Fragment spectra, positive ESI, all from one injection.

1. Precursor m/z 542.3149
81.0698  145 [C6H9+]
88.0393  1000 [C3H6NO2+]
93.0699  117 [C7H9+]
95.0853  143 [C7H11+]
105.0699  117 [C8H9+]
147.1167  116 [C11H15+]
152.0377  353 [C4H10NO3S+]
159.1166  151 [C12H15+]
319.2425  155
337.2523  585
355.2620  404 [C24H35O2+]
424.2835  246 [C27H38NO3+]
442.2949  456 [C27H40NO4+]
506.2932  398 [C28H44NO5S+ loss of 2 H2O]
Interpretation: C28H48NO7S+; most likely C28H47NO7S as [M+H]+. No structure assigned. Likely class: Steroids and steroid derivatives. Eluted at 5.0 min.

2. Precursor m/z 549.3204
81.0698  102 [C6H9+]
93.0699  112 [C7H9+]
95.0855  124 [C7H11+]
105.0699  114 [C8H9+]
126.0220  1000 [C2H8NO3S+]
145.1012  124 [C11H13+]
157.1014  129 [C12H13+]
159.1170  196 [C12H15+]
175.1119  117 [C12H15O+]
335.2363  218
353.2470  269
460.2516  448 [C26H38NO4S+ loss of H11NO4]
478.2621  863 [C26H40NO5S+ loss of H9NO3]
496.2724  660 [C26H42NO6S+ loss of 2 H2O + NH3]
Interpretation: C26H49N2O8S+; most likely C26H45NO8S as [M+NH4]+. No structure assigned. Eluted at 5.0 min.
Chance of each structure for C26H45NO8S [M+NH4]+: CC(CCC(=O)NCCS(=O)(=O)O)C1CCC2(O)C3C(O)CC4CC(O)CC(O)C4(C)C3CCC12C, p=0.07; CC(CCC(=O)NCCS(=O)(=O)O)C1CCC2C3C(O)CC4C(O)C(O)CCC4(C)C3CC(O)C12C, p=0.04; other, p=0.89

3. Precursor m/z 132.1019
69.0700  38
86.0964  1000 [C5H12N+ loss of CH2O2]
88.0042  158
89.0019  90
97.0095  174
98.0073  119
115.9641  43
117.9594  27
132.1020  25 [C6H14NO2+ precursor]
Interpretation: C6H14NO2+; most likely C6H13NO2 as [M+H]+. No structure assigned. Eluted at 5.1 min.
Chance of each structure for C6H13NO2 [M+H]+: Leucine, CC(C)CC(N)C(=O)O, p=0.13; Isoleucine, CCC(C)C(N)C(=O)O, p=0.06; Norleucine, CCCCC(N)C(=O)O, p=0.04; other, p=0.77

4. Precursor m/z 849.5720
93.0698  95 [C7H9+]
95.0855  128 [C7H11+]
105.0699  121 [C8H9+]
107.0856  99 [C8H11+]
119.0856  112 [C9H11+]
145.1012  161 [C11H13+]
157.1013  179 [C12H13+]
159.1167  137 [C12H15+]
197.1326  134 [C15H17+]
211.1481  119 [C16H19+]
335.2368  128 [C24H31O+]
353.2471  956 [C24H33O2+]
371.2576  1000 [C24H35O3+]
389.2680  420 [C24H37O4+]
Interpretation: Ion formula C48H81O12+; adduct and structure open. Eluted at 5.1 min.
Chance of each structure for C24H40O6 [2M+H]+: CC(CCC(=O)O)C1CCC2C3C(O)C(O)C4CC(O)CCC4(C)C3CC(O)C12C, p=0.30; 1beta-Hydroxycholic acid, CC(CCC(=O)O)C1CCC2C3C(O)CC4CC(O)CC(O)C4(C)C3CC(O)C12C, p=0.07; 2b-Hydroxycholate, CC(CCC(=O)O)C1CCC2C3C(O)CC4CC(O)C(O)CC4(C)C3CC(O)C12C, p=0.06; CC(CCC(=O)O)C1CCC2C3C(O)CC4(O)CC(O)CCC4(C)C3CC(O)C12C, p=0.04; other, p=0.53

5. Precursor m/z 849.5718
81.0699  267 [C6H9+]
95.0855  235 [C7H11+]
107.0855  273 [C8H11+]
119.0856  270 [C9H11+]
133.1011  287 [C10H13+]
145.1011  229 [C11H13+]
147.1169  263 [C11H15+]
159.1168  330 [C12H15+]
179.1068  272 [C11H15O2+]
283.2418  236 [C21H31+]
329.2473  495 [C22H33O2+]
353.2470  802 [C24H33O2+]
371.2577  723 [C24H35O3+]
389.2680  1000 [C24H37O4+]
Interpretation: Ion formula C48H81O12+; adduct and structure open. Eluted at 5.0 min.

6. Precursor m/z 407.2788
81.0698  252 [C6H9+]
95.0856  302 [C7H11+]
105.0698  397 [C8H9+]
107.0855  318 [C8H11+]
119.0857  377 [C9H11+]
121.1014  236 [C9H13+]
133.1012  338 [C10H13+]
145.1009  321 [C11H13+]
157.1012  349 [C12H13+]
159.1167  395 [C12H15+]
179.1067  309
353.2469  1000 [C24H33O2+ loss of 3 H2O]
371.2578  527 [C24H35O3+ loss of 2 H2O]
389.2686  338 [C24H37O4+ loss of H2O]
Interpretation: Level 3: C24H38O5 | [M+H]+ | 3-alpha-7-beta-12-keto or isomer | CC(CCC(=O)O)C1CCC2C3C(O)CC4CC(O)CCC4(C)C3CC(=O)C12C The spectrum does not separate it from CC(CCC(=O)O)C1CCC2C3C(=O)C(O)C4CC(O)CCC4(C)C3CCC12C. Eluted at 5.0 min.

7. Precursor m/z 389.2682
81.0698  472 [C6H9+]
93.0699  482 [C7H9+]
95.0856  526 [C7H11+]
105.0698  556 [C8H9+]
107.0856  614 [C8H11+]
119.0856  587 [C9H11+]
121.1012  408 [C9H13+]
133.1013  756 [C10H13+]
145.1010  387 [C11H13+]
159.1170  427 [C12H15+]
179.1066  661 [C11H15O2+]
329.2471  708
353.2468  1000 [C24H33O2+ loss of 2 H2O]
371.2573  446 [C24H35O3+ loss of H2O]
Interpretation: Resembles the [M+H]+ spectrum of 9-acetyl-17-hydroxy-10,14-dimethyl-20-oxahexacyclo[11.9.0.0<2,10>.0<4,9>.0<14, 19>.0<19,21>]docosane (CC(=O)C12CCCCC1CC1C3CC4OC45CC(O)CCC5(C)C3CCC12C, m/z 387.2894); the precursor differs by +O -CH2. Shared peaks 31, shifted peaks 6. So [M+H]+ of C24H36O4. Treat the relationship as a lead only. Co-elutes with scan 4, which gives this ion as a fragment: possibly formed in the source. Eluted at 5.0 min.

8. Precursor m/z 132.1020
69.0699  36
86.0964  1000 [C5H12N+ loss of CH2O2]
88.0042  122
89.0018  67
97.0095  163
98.0073  94
115.9641  36
132.1019  31 [C6H14NO2+ precursor]
Interpretation: C6H14NO2+; most likely C6H13NO2 as [M+H]+. No structure assigned. Eluted at 5.0 min.
Chance of each structure for C6H13NO2 [M+H]+: Leucine, CC(C)CC(N)C(=O)O, p=0.13; Isoleucine, CCC(C)C(N)C(=O)O, p=0.06; Norleucine, CCCCC(N)C(=O)O, p=0.04; other, p=0.77

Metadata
Organism: Mus musculus
MS platform: Q Exactive
Preparation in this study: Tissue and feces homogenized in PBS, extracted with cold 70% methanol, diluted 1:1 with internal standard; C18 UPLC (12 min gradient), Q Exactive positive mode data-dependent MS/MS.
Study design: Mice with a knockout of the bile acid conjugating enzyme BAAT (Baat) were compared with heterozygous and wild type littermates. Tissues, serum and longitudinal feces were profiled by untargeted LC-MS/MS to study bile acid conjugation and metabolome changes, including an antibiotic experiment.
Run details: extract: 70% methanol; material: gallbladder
Title: BAAT knockout mouse metabolome
Accession: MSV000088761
